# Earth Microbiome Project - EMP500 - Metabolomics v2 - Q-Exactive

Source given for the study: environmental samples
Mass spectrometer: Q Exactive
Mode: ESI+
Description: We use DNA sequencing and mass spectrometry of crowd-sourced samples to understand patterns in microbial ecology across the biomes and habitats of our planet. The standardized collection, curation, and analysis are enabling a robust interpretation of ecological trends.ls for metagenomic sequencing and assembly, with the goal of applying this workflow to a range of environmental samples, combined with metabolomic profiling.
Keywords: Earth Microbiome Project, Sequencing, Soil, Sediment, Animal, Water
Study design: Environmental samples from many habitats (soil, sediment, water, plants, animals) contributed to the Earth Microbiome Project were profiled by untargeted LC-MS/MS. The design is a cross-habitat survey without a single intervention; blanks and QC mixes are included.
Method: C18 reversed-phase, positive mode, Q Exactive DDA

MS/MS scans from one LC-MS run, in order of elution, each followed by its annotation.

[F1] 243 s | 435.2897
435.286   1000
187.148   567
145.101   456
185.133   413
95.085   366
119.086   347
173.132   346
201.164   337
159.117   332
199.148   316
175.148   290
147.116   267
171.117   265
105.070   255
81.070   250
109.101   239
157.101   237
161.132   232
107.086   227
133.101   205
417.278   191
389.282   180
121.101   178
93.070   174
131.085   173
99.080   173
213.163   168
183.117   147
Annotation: Not annotated.

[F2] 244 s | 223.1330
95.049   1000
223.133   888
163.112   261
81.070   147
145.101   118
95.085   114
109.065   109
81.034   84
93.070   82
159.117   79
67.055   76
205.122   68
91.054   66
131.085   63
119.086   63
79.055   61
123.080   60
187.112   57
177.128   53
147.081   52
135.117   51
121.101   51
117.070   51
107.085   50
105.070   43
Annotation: Composition C13H19O3+; not identified further. Confidence 0.99.
Peaks: 67.055 = C5H7+ | 79.055 = C6H7+ | 81.034 = C5H5O+ | 81.070 = C6H9+ | 91.054 = C7H7+ | 93.070 = C7H9+ | 95.049 = C6H7O+ | 95.085 = C7H11+ | 105.070 = C8H9+ | 107.085 = C8H11+ | 109.065 = C7H9O+ | 117.070 = C9H9+ | 119.086 = C9H11+ | 123.080 = C8H11O+ | 147.081 = C10H11O+ | 159.117 = C12H15+ | 163.112 = C11H15O+ | 177.128 = C12H17O+ | 187.112 = C13H15O+ | 205.122 = C13H17O2+ | 223.133 = precursor

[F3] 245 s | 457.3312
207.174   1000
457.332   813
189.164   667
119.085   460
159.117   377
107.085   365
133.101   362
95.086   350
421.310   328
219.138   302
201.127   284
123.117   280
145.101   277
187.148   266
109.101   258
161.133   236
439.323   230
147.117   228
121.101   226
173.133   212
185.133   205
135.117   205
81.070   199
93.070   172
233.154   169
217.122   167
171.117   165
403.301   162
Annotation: C29H45O4+; most likely C29H44O4 as [M+H]+. No structure assigned. Confidence 0.75.
Peaks: 81.070 = C6H9+ | 93.070 = C7H9+ | 95.086 = C7H11+ | 107.085 = C8H11+ | 109.101 = C8H13+ | 119.085 = C9H11+ | 123.117 = C9H15+ | 159.117 = C12H15+ | 161.133 = C12H17+ | 171.117 = C13H15+ | 173.133 = C13H17+ | 185.133 = C14H17+ | 187.148 = C14H19+ | 189.164 = C14H21+ | 201.127 = C14H17O+ | 207.174 = C14H23O+ | 217.122 = C14H17O2+ | 219.138 = C14H19O2+ | 233.154 = C15H21O2+ | 421.310 = C29H41O2+ | 457.332 = precursor

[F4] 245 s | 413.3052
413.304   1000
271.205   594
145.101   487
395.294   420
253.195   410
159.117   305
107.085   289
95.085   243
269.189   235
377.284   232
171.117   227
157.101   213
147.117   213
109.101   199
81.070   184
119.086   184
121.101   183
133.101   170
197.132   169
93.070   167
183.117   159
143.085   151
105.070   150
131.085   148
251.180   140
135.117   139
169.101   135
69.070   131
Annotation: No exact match. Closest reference: 9-acetyl-17-hydroxy-10,14-dimethyl-20-oxahexacyclo[11.9.0.0<2,10>.0<4,9>.0<14, 19>.0<19,21>]docosane, CC(=O)C12CCCCC1CC1C3CC4OC45CC(O)CCC5(C)C3CCC12C ([M+H-H2O]+ 369.2788), shifted by +44.0262 (+C2H4O). That gives C27H41O3+. The scaffold is a hypothesis.
Peaks: 81.070 = C6H9+ | 93.070 = C7H9+ | 95.085 = C7H11+ | 105.070 = C8H9+ | 107.085 = C8H11+ | 109.101 = C8H13+ | 119.086 = C9H11+ | 143.085 = C11H11+ | 157.101 = C12H13+ | 159.117 = C12H15+ | 169.101 = C13H13+ | 171.117 = C13H15+ | 183.117 = C14H15+ | 197.132 = C15H17+ | 269.189 = C19H25O+ | 271.205 = C19H27O+ | 377.284 = C27H37O+ | 395.294 = C27H39O2+ | 413.304 = precursor

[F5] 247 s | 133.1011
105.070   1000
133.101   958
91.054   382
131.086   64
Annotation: Composition C10H13+; not identified further. Confidence 1.00.
Peaks: 91.054 = C7H7+ | 105.070 = C8H9+

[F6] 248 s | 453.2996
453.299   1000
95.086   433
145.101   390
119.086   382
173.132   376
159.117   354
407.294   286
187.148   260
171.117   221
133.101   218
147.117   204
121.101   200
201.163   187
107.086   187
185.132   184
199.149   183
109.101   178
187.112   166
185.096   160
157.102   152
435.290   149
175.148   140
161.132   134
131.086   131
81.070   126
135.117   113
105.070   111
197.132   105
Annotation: Composition C29H41O4+; not identified further. Confidence 1.00.
Peaks: 81.070 = C6H9+ | 95.086 = C7H11+ | 105.070 = C8H9+ | 107.086 = C8H11+ | 109.101 = C8H13+ | 119.086 = C9H11+ | 157.102 = C12H13+ | 159.117 = C12H15+ | 161.132 = C12H17+ | 171.117 = C13H15+ | 173.132 = C13H17+ | 175.148 = C13H19+ | 185.096 = C13H13O+ | 185.132 = C14H17+ | 187.112 = C13H15O+ | 187.148 = C14H19+ | 197.132 = C15H17+ | 199.149 = C15H19+ | 201.163 = C15H21+ | 407.294 = C28H39O2+ | 435.290 = C29H39O3+ | 453.299 = precursor

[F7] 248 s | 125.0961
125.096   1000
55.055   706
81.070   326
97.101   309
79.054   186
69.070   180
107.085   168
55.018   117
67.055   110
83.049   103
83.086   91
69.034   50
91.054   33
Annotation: Composition C8H13O+; not identified further. Confidence 1.00.
Peaks: 55.018 = C3H3O+ | 55.055 = C4H7+ | 67.055 = C5H7+ | 69.034 = C4H5O+ | 69.070 = C5H9+ | 79.054 = C6H7+ | 81.070 = C6H9+ | 83.049 = C5H7O+ | 83.086 = C6H11+ | 91.054 = C7H7+ | 97.101 = C7H13+ | 107.085 = C8H11+ | 125.096 = precursor

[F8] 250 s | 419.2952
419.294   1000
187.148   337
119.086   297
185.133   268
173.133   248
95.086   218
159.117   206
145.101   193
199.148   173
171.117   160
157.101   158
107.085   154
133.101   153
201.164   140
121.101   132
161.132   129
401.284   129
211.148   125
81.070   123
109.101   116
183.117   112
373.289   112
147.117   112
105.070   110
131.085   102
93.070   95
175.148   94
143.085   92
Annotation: Composition C29H39O2+; not identified further. Confidence 0.91.
Peaks: 81.070 = C6H9+ | 93.070 = C7H9+ | 95.086 = C7H11+ | 105.070 = C8H9+ | 107.085 = C8H11+ | 109.101 = C8H13+ | 119.086 = C9H11+ | 143.085 = C11H11+ | 157.101 = C12H13+ | 159.117 = C12H15+ | 161.132 = C12H17+ | 171.117 = C13H15+ | 173.133 = C13H17+ | 175.148 = C13H19+ | 183.117 = C14H15+ | 185.133 = C14H17+ | 187.148 = C14H19+ | 199.148 = C15H19+ | 201.164 = C15H21+ | 211.148 = C16H19+ | 373.289 = C28H37+ | 401.284 = C29H37O+ | 419.294 = precursor

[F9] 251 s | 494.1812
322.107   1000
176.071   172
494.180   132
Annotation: No confident match or formula.

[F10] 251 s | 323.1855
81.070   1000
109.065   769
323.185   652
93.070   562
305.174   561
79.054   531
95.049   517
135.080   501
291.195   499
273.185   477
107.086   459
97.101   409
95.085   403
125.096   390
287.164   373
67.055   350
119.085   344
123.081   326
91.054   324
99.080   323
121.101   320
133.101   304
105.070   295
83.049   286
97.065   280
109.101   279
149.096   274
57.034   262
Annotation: Composition C18H27O5+; not identified further. Confidence 1.00.
Peaks: 57.034 = C3H5O+ | 67.055 = C5H7+ | 79.054 = C6H7+ | 81.070 = C6H9+ | 83.049 = C5H7O+ | 91.054 = C7H7+ | 93.070 = C7H9+ | 95.049 = C6H7O+ | 95.085 = C7H11+ | 97.065 = C6H9O+ | 97.101 = C7H13+ | 99.080 = C6H11O+ | 105.070 = C8H9+ | 107.086 = C8H11+ | 109.065 = C7H9O+ | 109.101 = C8H13+ | 119.085 = C9H11+ | 123.081 = C8H11O+ | 125.096 = C8H13O+ | 135.080 = C9H11O+ | 149.096 = C10H13O+ | 287.164 = C18H23O3+ | 305.174 = C18H25O4+ | 323.185 = precursor

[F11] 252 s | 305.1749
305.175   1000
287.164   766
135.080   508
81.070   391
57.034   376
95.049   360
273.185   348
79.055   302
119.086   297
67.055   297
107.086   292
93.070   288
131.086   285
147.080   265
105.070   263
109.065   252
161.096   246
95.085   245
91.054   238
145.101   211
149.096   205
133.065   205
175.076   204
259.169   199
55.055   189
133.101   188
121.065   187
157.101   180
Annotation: Composition C18H25O4+; not identified further. Confidence 1.00. May be an in-source fragment of F10.
Peaks: 55.055 = C4H7+ | 57.034 = C3H5O+ | 67.055 = C5H7+ | 79.055 = C6H7+ | 81.070 = C6H9+ | 91.054 = C7H7+ | 93.070 = C7H9+ | 95.049 = C6H7O+ | 95.085 = C7H11+ | 105.070 = C8H9+ | 107.086 = C8H11+ | 109.065 = C7H9O+ | 119.086 = C9H11+ | 121.065 = C8H9O+ | 133.065 = C9H9O+ | 135.080 = C9H11O+ | 147.080 = C10H11O+ | 149.096 = C10H13O+ | 157.101 = C12H13+ | 161.096 = C11H13O+ | 175.076 = C11H11O2+ | 259.169 = C17H23O2+ | 287.164 = C18H23O3+ | 305.175 = precursor

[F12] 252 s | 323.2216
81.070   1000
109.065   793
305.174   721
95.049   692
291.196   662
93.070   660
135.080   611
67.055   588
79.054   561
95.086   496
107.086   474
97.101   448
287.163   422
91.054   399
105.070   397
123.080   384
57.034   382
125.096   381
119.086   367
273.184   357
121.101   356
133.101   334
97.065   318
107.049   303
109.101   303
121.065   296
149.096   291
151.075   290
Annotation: Composition C19H31O4+; not identified further. Confidence 1.00.
Peaks: 57.034 = C3H5O+ | 67.055 = C5H7+ | 79.054 = C6H7+ | 81.070 = C6H9+ | 91.054 = C7H7+ | 93.070 = C7H9+ | 95.049 = C6H7O+ | 95.086 = C7H11+ | 97.065 = C6H9O+ | 97.101 = C7H13+ | 105.070 = C8H9+ | 107.049 = C7H7O+ | 107.086 = C8H11+ | 109.065 = C7H9O+ | 109.101 = C8H13+ | 119.086 = C9H11+ | 121.065 = C8H9O+ | 123.080 = C8H11O+ | 125.096 = C8H13O+ | 135.080 = C9H11O+ | 149.096 = C10H13O+ | 151.075 = C9H11O2+ | 273.184 = C18H25O2+ | 291.196 = C18H27O3+
